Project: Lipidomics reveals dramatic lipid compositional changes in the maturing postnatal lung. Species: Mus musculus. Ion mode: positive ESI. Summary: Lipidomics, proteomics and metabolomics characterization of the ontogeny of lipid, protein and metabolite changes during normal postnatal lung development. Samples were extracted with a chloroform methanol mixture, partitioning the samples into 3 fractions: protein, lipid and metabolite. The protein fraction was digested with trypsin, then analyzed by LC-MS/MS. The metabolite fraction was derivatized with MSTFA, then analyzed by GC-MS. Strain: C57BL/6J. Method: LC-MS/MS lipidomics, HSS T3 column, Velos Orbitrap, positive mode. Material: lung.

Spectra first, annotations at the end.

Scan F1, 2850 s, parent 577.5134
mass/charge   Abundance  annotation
    93.0693          10     C7H9+
    95.0850         100    C7H11+
    97.1007          42    C7H13+
    99.0798           3
   107.0849          10    C8H11+
   109.1006          63    C8H13+
   111.0797           2
   111.1162          17    C8H15+
   113.0951           4
   121.1004          23    C9H13+
   123.1161          27    C9H15+
   125.1317           3
   135.1159          25   C10H15+
   137.1316          11   C10H17+
   149.1315          13   C11H17+
   151.1468           7   C11H19+
   163.1472           6   C12H19+
   165.1629           6   C12H21+
   177.1623           2
   221.2259           3
   239.2353          14  C16H31O+
   247.2405           9   C18H31+
   265.2510          21  C18H33O+
   577.5146          75 C37H69O4+ precursor
Scan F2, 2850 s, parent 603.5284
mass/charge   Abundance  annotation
    93.0694          18     C7H9+
    95.0850         100    C7H11+
    97.0643           4
    97.1006          47    C7H13+
   107.0849          24    C8H11+
   109.1005          65    C8H13+
   111.0797           7   C7H11O+
   111.1162          25    C8H15+
   121.1004          65    C9H13+
   123.1161          26    C9H15+
   125.0950           3
   135.1158          63   C10H15+
   137.1316          11   C10H17+
   139.1109           3
   149.1314          24   C11H17+
   151.1472           7   C11H19+
   153.1267           5  C10H17O+
   163.1474           9   C12H19+
   165.1630           6   C12H21+
   177.1615           5
   179.1773           3
   184.0723           3
   247.2403          21   C18H31+
   262.2495           2
   265.2503          41  C18H33O+
   280.2661           3
   291.2702           3
   603.5298          71 C39H71O4+ precursor
Scan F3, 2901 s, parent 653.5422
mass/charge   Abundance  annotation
    91.0538          74     C7H7+
    93.0695          48     C7H9+
    95.0851         100    C7H11+
    97.1007          31    C7H13+
   105.0694          53     C8H9+
   107.0851          31    C8H11+
   109.1007          56    C8H13+
   111.1161          13    C8H15+
   117.0692          48     C9H9+
   119.0850          56    C9H11+
   121.1006          24    C9H13+
   123.1161          26    C9H15+
   129.0692          19    C10H9+
   131.0849          62   C10H11+
   133.1006          29   C10H13+
   135.1156          18   C10H15+
   137.1316          12   C10H17+
   143.0847          16   C11H11+
   145.1003          34   C11H13+
   147.1160          20   C11H15+
   157.1001          11   C12H13+
   159.1156          22   C12H15+
   161.1312           9   C12H17+
   171.1161          10   C13H15+
   173.1313          13   C13H17+
   184.0718          11 C9H12O4+•
   201.1620          15   C15H21+
   653.5436          68 C43H73O4+ precursor
Scan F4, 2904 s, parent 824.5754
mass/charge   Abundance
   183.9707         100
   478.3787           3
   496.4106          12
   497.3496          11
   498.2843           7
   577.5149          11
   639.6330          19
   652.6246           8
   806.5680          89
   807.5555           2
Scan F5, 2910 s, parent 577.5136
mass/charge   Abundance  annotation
    93.0694           7     C7H9+
    95.0851          48    C7H11+
    97.1007          22    C7H13+
   107.0850           6    C8H11+
   109.1006          35    C8H13+
   111.1164          12    C8H15+
   121.1004          21    C9H13+
   123.1161          16    C9H15+
   125.1322           2    C9H17+
   135.1160          22   C10H15+
   137.1315           7   C10H17+
   149.1314          10   C11H17+
   151.1469           5   C11H19+
   153.1266           4  C10H17O+
   163.1474           4   C12H19+
   165.1631           2   C12H21+
   167.1429           1
   177.1624           1
   179.1778           1
   184.0698           2
   221.2260           2   C16H29+
   239.2349          11  C16H31O+
   247.2402           8   C18H31+
   265.2507          18  C18H33O+
   267.2690           2
   322.1191           1
   473.4942           1
   577.5150         100 C37H69O4+ precursor
Scan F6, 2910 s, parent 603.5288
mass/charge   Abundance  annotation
    91.0537           3     C7H7+
    93.0695          11     C7H9+
    95.0851          62    C7H11+
    97.1007          25    C7H13+
   107.0850          11    C8H11+
   109.1007          42    C8H13+
   111.0802           3   C7H11O+
   111.1163          13    C8H15+
   121.1006          29    C9H13+
   123.1162          20    C9H15+
   125.1321           3    C9H17+
   133.1003           5   C10H13+
   135.1160          27   C10H15+
   137.1317           9   C10H17+
   147.1158           3   C11H15+
   149.1316          14   C11H17+
   151.1473           7   C11H19+
   153.1267           4  C10H17O+
   163.1472           6   C12H19+
   165.1627           5   C12H21+
   177.1619           3   C13H21+
   247.2407           9   C18H31+
   263.2357           4  C18H31O+
   265.2512          24  C18H33O+
   269.2248           3   C20H29+
   287.2354           3  C20H31O+
   291.2671           5  C20H35O+
   603.5308         100 C39H71O4+ precursor
Scan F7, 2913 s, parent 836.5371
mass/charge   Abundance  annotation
    91.0538          13     C7H7+
    93.0695          13     C7H9+
    95.0851          15    C7H11+
    97.1007           6    C7H13+
   105.0689          10     C8H9+
   107.0849           8    C8H11+
   109.1006          12    C8H13+
   117.0693           7     C9H9+
   119.0844          11    C9H11+
   121.1002           5    C9H13+
   123.1160           6    C9H15+
   131.0848          13   C10H11+
   133.0999           8   C10H13+
   143.0852           4   C11H11+
   145.1000           8   C11H13+
   155.0103           4  C3H8O5P+
   157.1011           6   C12H13+
   161.1318           6   C12H17+
   184.0720          15
   294.3137           4
   341.3031          26 C21H41O3+
   354.2981           6 C21H40NO3+
   385.2713           7 C25H37O3+
   442.4413           3
   553.4348           3
   583.0615           4
   651.5305         100
   731.5975           4
Scan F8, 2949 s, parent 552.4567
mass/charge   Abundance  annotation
    93.0689           4     C7H9+
    95.0850          38    C7H11+
    97.1004           6    C7H13+
   107.0039           5
   108.0306           5
   109.1006          28    C8H13+
   117.0682           5
   121.1001          10    C9H13+
   123.1158          13    C9H15+
   135.1454           4
   136.0454           4
   137.1314           6   C10H17+
   164.8682           4
   183.1723           6  C12H23O+
   184.0715          26
   205.1526           5
   229.1775          18 C13H25O3+
   229.7758           4
   244.2950           5
   257.2090         100 C15H29O3+
   261.2202          18  C18H29O+
   324.9790           4
   335.2557          60 C21H35O3+
   337.2691           7
   363.2860          11 C23H39O3+
   424.9200           4
   517.4216          24 C33H57O4+
   544.3239           6
Scan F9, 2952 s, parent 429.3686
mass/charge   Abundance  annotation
   109.1006           2
   149.0438          20
   149.0949           6  C10H13O+
   163.1105          20  C11H15O+
   165.0898         100 C10H13O2+
   167.0541           6
   175.1105           6  C12H15O+
   177.0896           7 C11H13O2+
   191.1052           8 C12H15O2+
   201.1258           4
   205.1208          14 C13H17O2+
   219.1364          10 C14H19O2+
   225.0414           5
   233.1514           6 C15H21O2+
   247.1673           4
   261.1826           3
   275.1983           4 C18H27O2+
   289.2149           5 C19H29O2+
   303.2293           5 C20H31O2+
   317.2445           3
   324.9846           2
   331.2610           2
   341.0157          33
   359.0258          91
   373.3080           3
   401.3387           7 C27H45O2+
   411.3586           6  C29H47O+
   429.3695          97 C29H49O2+ precursor
Scan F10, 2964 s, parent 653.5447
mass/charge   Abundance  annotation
    91.0537          73     C7H7+
    93.0693          53     C7H9+
    95.0850         100    C7H11+
    97.1006          31    C7H13+
   105.0693          53     C8H9+
   107.0849          31    C8H11+
   109.1005          58    C8H13+
   111.1163          15    C8H15+
   117.0691          46     C9H9+
   119.0848          54    C9H11+
   121.1004          24    C9H13+
   123.1162          26    C9H15+
   129.0691          16    C10H9+
   131.0847          70   C10H11+
   133.1003          32   C10H13+
   135.1160          16   C10H15+
   137.1317          11   C10H17+
   143.0845          17   C11H11+
   145.1001          38   C11H13+
   147.1157          20   C11H15+
   157.1002          10   C12H13+
   159.1156          24   C12H15+
   161.1314          12   C12H17+
   171.1155          10   C13H15+
   173.1313          16   C13H17+
   185.1310           8   C14H17+
   201.1619          16   C15H21+
   653.5452          70 C43H73O4+ precursor
Scan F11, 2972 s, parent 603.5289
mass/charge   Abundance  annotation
    91.0537           8     C7H7+
    93.0694          16     C7H9+
    95.0850          98    C7H11+
    97.0643           4
    97.1006          29    C7H13+
   105.0694           7     C8H9+
   107.0849          14    C8H11+
   109.1005          65    C8H13+
   111.1163          13    C8H15+
   119.0849           9    C9H11+
   121.1004          19    C9H13+
   123.1161          44    C9H15+
   125.0954           3
   133.1001          13   C10H13+
   135.1158          17   C10H15+
   137.1315          17   C10H17+
   147.1154          10   C11H15+
   149.1315          10   C11H17+
   151.1472           9   C11H19+
   153.1262           4  C10H17O+
   161.1312          11   C12H17+
   163.1472           7   C12H19+
   175.1465          10   C13H19+
   189.1624           4
   245.2237           4
   263.2352          17  C18H31O+
   267.2661           8  C18H35O+
   603.5297         100 C39H71O4+ precursor
Scan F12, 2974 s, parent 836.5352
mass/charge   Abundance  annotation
    91.0537           4
    93.0695           3
    95.0850           3
   109.1006           2
   119.0851           4
   131.0851           4
   133.1000           4   C10H13+
   159.1172           2
   184.0718          26
   207.9975           4
   267.2670           2
   341.3026          11 C21H41O3+
   385.2738           4
   398.2643           3
   651.5293         100
   738.5645           3
Scan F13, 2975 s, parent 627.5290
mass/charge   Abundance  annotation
    91.0538          35     C7H7+
    93.0695          18     C7H9+
    95.0851          46    C7H11+
    97.1007          12    C7H13+
   105.0694          22     C8H9+
   107.0850          10    C8H11+
   109.1006          24    C8H13+
   111.1164           7    C8H15+
   117.0692           9     C9H9+
   119.0848          28    C9H11+
   121.1005          12    C9H13+
   123.1161          13    C9H15+
   131.0847          12   C10H11+
   133.1004          23   C10H13+
   135.1161           6   C10H15+
   137.1315           8   C10H17+
   145.1004           7   C11H13+
   147.1160          11   C11H15+
   157.1002           7   C12H13+
   159.1158           5   C12H15+
   161.1311           6   C12H17+
   171.1155           6   C13H15+
   175.1467           5   C13H19+
   203.1779          22   C15H23+
   267.2659           5  C18H35O+
   341.3031         100 C21H41O3+
   395.3115          11 C24H43O4+
   627.5312          22 C41H71O4+ precursor
Scan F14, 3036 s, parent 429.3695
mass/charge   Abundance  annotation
    95.0850           3
   109.1006           2
   149.0950           5  C10H13O+
   163.1106          20  C11H15O+
   165.0898         100 C10H13O2+
   175.1105           5  C12H15O+
   177.0897           8 C11H13O2+
   179.1054           2
   189.1260           2
   191.1053           9 C12H15O2+
   201.1262           3
   205.1208          13 C13H17O2+
   215.1417           2
   219.1364          10 C14H19O2+
   233.1519           6 C15H21O2+
   247.1674           4
   261.1829           3
   275.1988           4
   289.2145           5 C19H29O2+
   303.2299           5 C20H31O2+
   317.2452           3
   331.2613           3
   345.2755           2
   359.2914           3
   373.3070           3
   401.3396           7 C27H45O2+
   411.3590           6  C29H47O+
   429.3695          90 C29H49O2+ precursor
Scan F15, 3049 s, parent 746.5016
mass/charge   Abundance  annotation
    91.0537           6     C7H7+
    93.0693           7     C7H9+
    95.0849           6    C7H11+
   105.0694           5     C8H9+
   107.0849           4    C8H11+
   109.1003           2
   117.0690           4
   119.0848           7    C9H11+
   121.1002           5    C9H13+
   124.9987           3
   131.0847           6   C10H11+
   133.1003           5   C10H13+
   135.1161           2
   143.0844           2
   145.1000           5   C11H13+
   147.1155           2
   159.1155           3
   161.1310           2
   184.0719         100 C5H15NO4P+
   185.0753          16
   186.0761           5
   264.2664          13  C18H34N+
   362.2427          20 C18H37NO4P+
   385.2709          72
Scan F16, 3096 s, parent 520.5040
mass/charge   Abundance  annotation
   252.2670          12  C17H34N+
   256.2621           3
   264.2669         100  C18H34N+
   280.2623           2
   282.2773          20 C18H36NO+
   502.4948           4
Scan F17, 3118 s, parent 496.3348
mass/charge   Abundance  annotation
   104.1064          48  C5H14NO+
   184.0718         100 C5H15NO4P+
   258.1083           2
   313.2732           3
   478.3267           7 C24H49NO6P+
   496.3352          11 C24H51NO7P+ precursor
Scan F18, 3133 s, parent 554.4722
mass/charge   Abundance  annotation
    92.9549           5
    95.0850          18    C7H11+
   109.1004          19    C8H13+
   123.1171           7
   183.1730           7  C12H23O+
   184.0716          33
   201.1840           7 C12H25O2+
   221.7991           5
   256.2091           5
   257.2092         100 C15H29O3+
   257.7953           5
   337.2716          74 C21H37O3+
   343.3796           4
   513.9665           5
   519.4369          20 C33H59O4+
Scan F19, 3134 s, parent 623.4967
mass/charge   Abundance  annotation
    91.0538          94     C7H7+
    93.0694          61     C7H9+
    95.0851         100    C7H11+
    97.1007          21    C7H13+
   105.0694          58     C8H9+
   107.0850          31    C8H11+
   109.1006          59    C8H13+
   117.0692          54     C9H9+
   119.0849          59    C9H11+
   121.1005          18    C9H13+
   123.1162          23    C9H15+
   129.0691          25    C10H9+
   131.0848          77   C10H11+
   133.1004          32   C10H13+
   135.1160           9   C10H15+
   137.1316          11   C10H17+
   143.0846          23   C11H11+
   145.1002          45   C11H13+
   147.1159          15   C11H15+
   157.1002          17   C12H13+
   159.1157          25   C12H15+
   161.1315          11   C12H17+
   171.1156          12   C13H15+
   173.1313          11   C13H17+
   201.1624           9   C15H21+
   239.2352          10  C16H31O+
   313.2721           9 C19H37O3+
   623.4998          31 C41H67O4+ precursor
Scan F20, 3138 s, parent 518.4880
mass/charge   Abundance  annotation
   250.2512          11  C17H32N+
   262.2509         100  C18H32N+
   280.2617          14 C18H34NO+
Scan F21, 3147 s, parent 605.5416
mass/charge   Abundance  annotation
    93.0693          13     C7H9+
    95.0850          93    C7H11+
    97.1007          44    C7H13+
    99.0796           2
   107.0850          12    C8H11+
   109.1006          60    C8H13+
   111.1163          27    C8H15+
   121.1004          37    C9H13+
   123.1161          27    C9H15+
   125.1319           5    C9H17+
   127.1118           2
   135.1160          33   C10H15+
   137.1316          14   C10H17+
   139.1104           2
   149.1315          15   C11H17+
   151.1468           6   C11H19+
   153.1265           6  C10H17O+
   163.1471           7   C12H19+
   165.1631           5   C12H21+
   167.1416           2
   177.1616           2
   179.1771           3
   184.0715           4
   247.2404          15   C18H31+
   249.2561           3
   265.2508          27  C18H33O+
   267.2670           7  C18H35O+
   605.5465         100 C39H73O4+ precursor
Scan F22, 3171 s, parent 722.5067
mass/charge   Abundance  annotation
    91.0535           7     C7H7+
    93.0694           7     C7H9+
    95.0849           5    C7H11+
   105.0692           4
   107.0848           4
   109.1007           2
   117.0692           4
   119.0847           6    C9H11+
   121.1010           4
   124.9989           2
   129.0537           5   C6H9O3+
   129.0690           2
   131.0845           7   C10H11+
   133.1001           4
   135.1157           2
   145.1002           4
   147.1156           3
   149.1314           2
   159.1154           4   C12H15+
   173.1319           2
   184.0720         100 C5H15NO4P+
   185.0756          26
   185.1313           2
   186.0759          12
   201.1622           4   C15H21+
   266.2822          17  C18H36N+
   359.2559          42 C23H35O3+
   364.2591          20 C18H39NO4P+

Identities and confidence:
F1 (577.5134): Ion formula C37H69O4+; adduct and structure open. Class: Glycerolipids.
F2 (603.5284): Ion C39H71O4+, likely [M+H-H2O]+ of C39H72O5; structure open. Class: Glycerolipids.
F3 (653.5422): Ion formula C43H73O4+; adduct and structure open. Class: Glycerolipids.
F4 (824.5754): Unknown.
F5 (577.5136): Ion formula C37H69O4+; adduct and structure open. Class: Glycerolipids.
F6 (603.5288): Ion C39H71O4+, likely [M+H-H2O]+ of C39H72O5; structure open. Class: Glycerolipids.
F7 (836.5371): Fragments are those of a phosphatidylserine. Mass fits PS 40:6, C46H78NO10P, as [M+H]+. Sum composition; the individual chains are not resolved.
F8 (552.4567): Lipid: DG 12:0_18:3 (C33H58O5, [M+NH4]+).
F9 (429.3686): Ion formula C29H49O2+; adduct and structure open.
F10 (653.5447): Ion formula C43H73O4+; adduct and structure open. Class: Glycerolipids.
F11 (603.5289): Ion C39H71O4+, likely [M+H-H2O]+ of C39H72O5; structure open. Class: Glycerolipids.
F12 (836.5352): Lipid: PS 40:6 (C46H78NO10P, [M+H]+).
F13 (627.5290): Ion C41H71O4+, likely [M+H-H2O]+ of C41H72O5; structure open. Class: Glycerolipids.
F14 (429.3695): Ion formula C29H49O2+; adduct and structure open. Class: Prenol lipids.
F15 (746.5016): Level 4: C43H73NO7P+.
F16 (520.5040): Lipid: Cer 18:1;O2/16:0 (C34H67NO3, [M+H-H2O]+).
F17 (496.3348): Level 3: LPC 16:0 | C24H50NO7P | [M+H]+.
F18 (554.4722): Level 3: DG 12:0_18:2 | C33H60O5 | [M+NH4]+. Double-bond positions are not determined.
F19 (623.4967): Ion C41H67O4+, likely [M+H-H2O]+ of C41H68O5; structure open. Class: Glycerolipids.
F20 (518.4880): Ion formula C34H64NO2+; adduct and structure open.
F21 (605.5416): Ion C39H73O4+, likely [M+H-H2O]+ of C39H74O5; structure open. Class: Glycerolipids.
F22 (722.5067): Ion formula C41H73NO7P+; adduct and structure open. Class: Glycerophospholipids.
